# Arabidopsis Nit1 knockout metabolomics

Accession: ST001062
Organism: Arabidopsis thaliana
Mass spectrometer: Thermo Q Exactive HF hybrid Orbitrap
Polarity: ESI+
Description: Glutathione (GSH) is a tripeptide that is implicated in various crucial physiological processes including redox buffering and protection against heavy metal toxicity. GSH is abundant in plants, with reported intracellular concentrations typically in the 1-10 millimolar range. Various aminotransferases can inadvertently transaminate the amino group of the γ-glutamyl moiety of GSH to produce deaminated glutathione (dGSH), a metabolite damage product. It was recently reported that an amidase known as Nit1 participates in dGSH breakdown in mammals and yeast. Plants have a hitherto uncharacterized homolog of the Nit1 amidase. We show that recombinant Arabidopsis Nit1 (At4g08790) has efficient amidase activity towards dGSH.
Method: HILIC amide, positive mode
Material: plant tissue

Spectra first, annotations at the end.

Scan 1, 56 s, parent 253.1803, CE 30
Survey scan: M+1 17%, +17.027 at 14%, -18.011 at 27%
ions = {57.0703: (37, "C4H9+"), 67.0545: 2, 69.0700: 3, 81.0700: 4, 83.0494: 2, 83.0855: 2, 85.0650: (9, "C5H9O+"), 93.0694: 2, 95.0490: (13, "C6H7O+"), 95.0856: (7, "C7H11+"), 98.9842: 17, 107.0855: (7, "C8H11+"), 109.1011: 4, 113.0598: (8, "C6H9O2+"), 121.1020: 2, 123.0804: 2, 125.0956: 2, 127.0752: 2, 133.1016: 2, 137.0958: 4, 147.1178: 3, 159.1169: (9, "C12H15+ (loss of C3H10O3)"), 175.1480: 4, 177.1270: 3, 179.1073: 3, 179.1429: 2, 193.1229: 2, 197.1174: (100, "C11H17O3+ (loss of C4H8)"), 199.1487: 3, 209.1534: 2, 217.1234: 3, 217.1591: (11, "C15H21O+ (loss of 2 H2O)"), 217.1947: 2, 235.1326: 4, 235.1703: (9, "C15H23O2+ (loss of H2O)"), 253.1798: (57, "precursor")}
Scan 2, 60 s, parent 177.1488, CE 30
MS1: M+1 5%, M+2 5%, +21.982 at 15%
ions = {59.0495: (100, "C3H7O+"), 66.0670: 2, 101.0961: 3, 107.0856: 2, 119.0862: 3, 131.0854: 4, 134.0565: 3, 134.9264: 2, 159.1166: 5}
Scan 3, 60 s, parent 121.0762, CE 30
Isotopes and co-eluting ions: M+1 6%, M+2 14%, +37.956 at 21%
ions = {53.0391: (1, "C4H5+ (loss of C3H4N2)"), 67.0546: (1, "C5H7+ (loss of C2H2N2)"), 80.0494: (2, "C5H6N+ (loss of C2H3N)"), 91.0545: 1, 93.0446: (1, "C5H5N2+ (loss of C2H4)"), 93.0703: 1, 94.0655: (4, "C6H8N+ (loss of HCN)"), 105.0701: 1, 111.0556: 2, 121.0762: (100, "precursor")}
Scan 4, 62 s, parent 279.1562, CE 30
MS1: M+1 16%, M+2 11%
ions = {65.0059: 2, 69.0701: (16, "C5H9+"), 95.0854: 1, 114.0374: 3, 137.1202: 4, 149.0237: 4, 161.0997: 2, 170.1001: (29, "C9H16NS+"), 219.0566: 4, 234.0705: 2, 234.0985: (100, "C10H20NOS2+ (loss of C2H7N)")}
Scan 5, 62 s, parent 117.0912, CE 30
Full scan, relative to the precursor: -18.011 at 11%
ions = {59.0496: (100, "C3H7O+ (loss of C3H6O)"), 73.9459: 50, 115.0540: 48}
Scan 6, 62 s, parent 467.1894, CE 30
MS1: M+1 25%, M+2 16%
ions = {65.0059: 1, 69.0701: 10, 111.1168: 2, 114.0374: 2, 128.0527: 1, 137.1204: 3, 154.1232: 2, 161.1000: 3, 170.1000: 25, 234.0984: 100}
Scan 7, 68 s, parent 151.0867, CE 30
ions = {81.0700: 1, 89.0599: 5, 93.0701: 1, 95.0855: 1, 105.0699: 1, 107.0857: 6, 108.0683: 3, 121.0761: (38, "C7H9N2+ (loss of CH2O)"), 122.0837: 1, 123.0805: 2, 123.0917: 2, 133.0761: (72, "C8H9N2+ (loss of H2O)"), 133.0999: 1, 151.0867: (100, "precursor")}
Scan 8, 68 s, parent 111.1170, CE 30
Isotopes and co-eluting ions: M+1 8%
ions = {54.9907: 2, 55.0293: 2, 55.0546: (26, "C4H7+ (loss of C4H8)"), 57.0703: 2, 67.0544: 3, 68.0497: 2, 69.0701: (100, "C5H9+ (loss of C3H6)"), 70.0654: 11, 83.0857: 2, 84.0811: 2, 94.0657: 2, 96.0681: 3}
Scan 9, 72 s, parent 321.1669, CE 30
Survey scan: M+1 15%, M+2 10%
ions = {69.0701: (6, "C5H9+"), 70.0654: 3, 86.0061: 2, 88.0758: (100, "C4H10NO+"), 114.0373: 1, 130.0322: (23, "C5H8NOS+"), 137.1204: 1, 154.1230: 1, 161.1000: 2, 170.1000: (14, "C9H16NS+"), 175.1154: 1, 234.0983: (77, "C10H20NOS2+ (loss of C4H9NO)"), 257.1694: 1, 321.1667: (13, "precursor")}
Scan 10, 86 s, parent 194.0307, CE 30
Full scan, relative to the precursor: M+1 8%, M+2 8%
ions = {54.0467: 3, 56.0497: 2, 68.0497: (8, "C4H6N+"), 70.0653: (84, "C4H8N+"), 71.0731: 7, 87.0264: (40, "C4H7S+"), 96.0446: (8, "C5H6NO+ (loss of CH6OS2)"), 98.0599: (4, "C5H8NO+ (loss of CH4OS2)"), 117.0370: (29, "C5H9OS+ (loss of CH3NOS)"), 130.0323: (100, "C5H8NOS+ (loss of CH4OS)"), 134.0636: (6, "C5H12NOS+ (loss of COS)"), 135.0436: 1, 194.0308: (16, "precursor")}
Scan 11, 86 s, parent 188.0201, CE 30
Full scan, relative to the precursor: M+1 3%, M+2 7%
ions = {55.0547: 1, 84.0809: (74, "C5H10N+"), 100.0756: 2, 101.0598: 1, 124.1124: 2, 133.9729: 1, 142.0864: 3, 146.0814: 5, 160.0251: (63, "C6H10NS2+ (loss of CO)"), 170.1181: 2, 188.0201: (100, "precursor")}
Scan 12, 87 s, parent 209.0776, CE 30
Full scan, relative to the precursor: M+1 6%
ions = {55.0545: (5, "C4H7+"), 70.0653: (17, "C4H8N+"), 71.9904: 2, 72.0809: (48, "C4H10N+"), 74.0064: 1, 89.0419: 2, 93.0334: 2, 95.0492: 1, 98.0600: 2, 101.0421: 2, 104.0528: 1, 106.0413: 6, 114.0373: (100, "C5H8NS+ (loss of C2H9NOS)"), 118.0686: 1, 119.0526: (20, "C5H11OS+ (loss of C2H6N2S)"), 121.0648: 6, 125.0602: 2, 130.9587: 1, 136.0790: (21, "C5H14NOS+ (loss of C2H3NS)"), 137.0596: 1, 145.0796: (51, "C6H13N2S+ (loss of CH4OS)"), 149.0596: 12, 153.0905: 2, 177.0546: 4, 178.0356: (94, "C6H12NOS2+ (loss of CH5N)"), 181.0862: 1, 209.0786: (15, "precursor")}
Scan 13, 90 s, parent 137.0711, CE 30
ions = {92.0496: (17, "C6H6N+ (loss of CH3NO)"), 94.0653: (4, "C6H8N+ (loss of HNCO)"), 104.9285: 2, 109.0757: (6, "C6H9N2+ (loss of CO)"), 110.0601: (4, "C6H8NO+ (loss of HCN)"), 111.8986: 2, 119.0607: (24, "C7H7N2+ (loss of H2O)"), 122.0362: 4, 137.0712: (100, "precursor")}
Scan 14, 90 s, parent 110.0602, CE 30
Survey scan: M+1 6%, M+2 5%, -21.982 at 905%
ions = {69.9471: 1, 82.0651: (3, "C5H8N+ (loss of CO)"), 92.0497: (1, "C6H6N+ (loss of H2O)"), 110.0602: (100, "precursor")}
Scan 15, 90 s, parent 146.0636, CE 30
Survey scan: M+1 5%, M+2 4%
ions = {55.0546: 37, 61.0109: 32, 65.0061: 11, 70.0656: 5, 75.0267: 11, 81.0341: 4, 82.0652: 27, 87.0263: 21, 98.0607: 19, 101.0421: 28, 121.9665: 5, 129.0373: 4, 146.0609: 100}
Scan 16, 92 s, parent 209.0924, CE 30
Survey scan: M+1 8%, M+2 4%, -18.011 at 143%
ions = {72.0808: 1, 75.0444: 1, 78.0582: 1, 106.0411: 2, 121.0648: (5, "C8H9O+ (loss of C2H4N2O2)"), 125.0593: 1, 129.8935: 1, 149.0604: (12, "C9H9O2+ (loss of CH4N2O)"), 150.0551: (100, "C8H8NO2+ (loss of C2H5NO)"), 177.0552: 2, 209.0946: (8, "precursor")}
Scan 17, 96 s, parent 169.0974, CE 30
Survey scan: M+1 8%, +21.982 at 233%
ions = {109.0646: 1, 109.0761: 1, 121.0758: (2, "C7H9N2+ (loss of CH4O2)"), 126.0794: 1, 133.0762: (22, "C8H9N2+ (loss of 2 H2O)"), 139.0869: (8, "C7H11N2O+ (loss of CH2O)"), 151.0326: 1, 151.0868: (39, "C8H11N2O+ (loss of H2O)"), 152.0346: 1, 169.0973: (100, "precursor")}
Scan 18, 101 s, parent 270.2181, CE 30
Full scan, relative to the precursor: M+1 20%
ions = {81.0699: 2, 85.0049: 1, 95.0858: 1, 97.1019: 1, 109.1013: 1, 210.1624: 3, 210.1855: (100, "C13H24NO+ (loss of CH4N2O)"), 220.9530: 1, 227.2119: (31, "C13H27N2O+ (loss of HNCO)"), 253.1906: 2, 254.1754: 1}

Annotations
1 (253.1803): Composition C15H25O3+; not identified further.
2 (177.1488): Ion C9H21O3+, likely [M+H]+ of C9H20O3; structure open. Class: Organooxygen compounds. Estimated probability 0.98.
3 (121.0762): Composition C7H9N2+; not identified further.
4 (279.1562): C12H27N2OS2+ fits the precursor and fragments; [M+H]+ of C12H26N2OS2. Structure not assigned.
5 (117.0912): Composition C6H13O2+; not identified further.
6 (467.1894): No confident match or formula.
7 (151.0867): Composition C8H11N2O+; not identified further. Estimated probability 1.00.
8 (111.1170): Precursor ion composition C8H15+; no structure assigned.
9 (321.1669): Ion C14H29N2O2S2+, likely [M+H]+ of C14H28N2O2S2; structure open. Estimated probability 0.96.
10 (194.0307): Best ion formula, uncertain: C6H12NO2S2+. Estimated probability 0.57.
Candidates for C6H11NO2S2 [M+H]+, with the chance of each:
C[S+]([O-])C=CCCNC(=O)S (in silico) (0.14)
other (0.86)
11 (188.0201): Level 4: C7H10NOS2+.
12 (209.0776): Ion C7H17N2OS2+, likely [M+H]+ of C7H16N2OS2; structure open. Class: Thioureas. Estimated probability 0.92.
13 (137.0711): Composition C7H9N2O+; not identified further. Estimated probability 1.00.
14 (110.0602): Composition C6H8NO+; not identified further. Estimated probability 1.00.
Candidates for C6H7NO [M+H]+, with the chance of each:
Cn1cccc1C=O (0.10)
3-Hydroxy-2-methylpyridine, Cc1ncccc1O (0.06)
other (0.84)
15 (146.0636): No annotation.
16 (209.0924): Best ion formula, uncertain: C10H13N2O3+.
17 (169.0974): Ion C8H13N2O2+, likely [M+H]+ of C8H12N2O2; structure open. Estimated probability 0.97.
Candidates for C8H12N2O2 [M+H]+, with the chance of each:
2-[5-(2-hydroxyethyl)pyrazin-2-yl]ethanol, OCCc1cnc(CCO)cn1 (0.34)
2-[3-(2-hydroxyethyl)pyrazin-2-yl]ethanol, OCCc1nccnc1CCO (0.25)
other (0.41)
18 (270.2181): Ion C14H28N3O2+, likely [M+H]+ of C14H27N3O2; structure open. Estimated probability 0.89.
